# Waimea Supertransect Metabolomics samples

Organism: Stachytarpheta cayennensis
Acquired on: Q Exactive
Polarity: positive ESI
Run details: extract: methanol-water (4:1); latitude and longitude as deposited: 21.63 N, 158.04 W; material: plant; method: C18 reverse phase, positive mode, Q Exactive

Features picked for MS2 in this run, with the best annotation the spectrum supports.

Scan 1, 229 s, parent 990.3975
131.049=40[C9H7O+] 137.060=42[C8H9O2+] 151.076=16[C9H11O2+] 163.075=81[C10H11O2+] 167.070=100[C9H11O3+] 173.060=40[C11H9O2+] 181.049=78[C9H9O4+] 191.070=61[C11H11O3+] 205.086=65[C12H13O3+] 233.081=20[C13H13O4+] 235.097=21[C13H15O4+] 263.092=16[C14H15O5+] 416.147=22[C22H24O8+•] 417.154=56[C22H25O8+]
Assignment: Ion C48H64NO21+, likely [M+NH4]+ of C48H60O21; structure open. (p = 0.97)

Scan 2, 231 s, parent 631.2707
85.029=11[C4H5O2+] 177.055=14[C10H9O3+] 235.043=15 261.182=23 405.224=16 407.240=18 419.204=11 423.235=24 437.207=18 439.230=18 455.224=51 581.257=9[C24H32F3N10O4+ (C4H2 lost)] 613.261=11[C28H32F3N10O3+ (H2O lost)] 631.272=100[C28H34F3N10O4+ (precursor)]
Assignment: Best formula C28H33F3N10O4 as [M+H]+; not identified further.

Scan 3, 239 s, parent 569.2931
163.075=8[C10H11O2+] 164.079=1 185.042=1[C6H10NaO5+] 201.036=3[C6H10NaO6+] 203.053=5[C6H12NaO6+] 249.112=1[C14H17O4+] 389.229=4 391.245=22[C21H36NaO5+] 405.225=5[C21H34NaO6+] 407.240=25[C21H36NaO6+] 423.235=6[C21H36NaO7+] 569.293=100[C27H46NaO11+ (precursor)]
Assignment: Ion C27H46NaO11+, likely [M+Na]+ of C27H46O11; structure open. (p = 0.90)

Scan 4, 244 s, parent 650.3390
81.071=44[C6H9+] 85.029=100[C4H5O2+] 93.070=32[C7H9+] 95.086=70[C7H11+] 105.070=49[C8H9+] 107.086=65[C8H11+] 109.102=60[C8H13+] 119.086=48[C9H11+] 129.055=24[C6H9O3+] 133.101=34[C10H13+] 145.049=37[C6H9O4+] 147.117=66[C11H15+] 203.179=83[C15H23+] 231.050=87[C9H11O7+]
Assignment: Ion C30H52NO14+, likely [M+NH4]+ of C30H48O14; structure open. Likely class: Prenol lipids. (p = 0.97)

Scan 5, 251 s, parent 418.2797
81.070=42[C6H9+] 85.029=20[C4H5O2+] 93.070=26[C7H9+] 95.086=72[C7H11+] 105.070=42[C8H9+] 107.086=57[C8H11+] 109.101=54[C8H13+] 119.086=38[C9H11+] 121.101=21[C9H13+] 133.101=32[C10H13+] 147.117=59[C11H15+] 161.132=22[C12H17+] 163.148=19[C12H19+] 203.179=100[C15H23+]
Assignment: Ion C21H40NO7+, likely [M+NH4]+ of C21H36O7; structure open. Likely class: Prenol lipids. (p = 0.97)
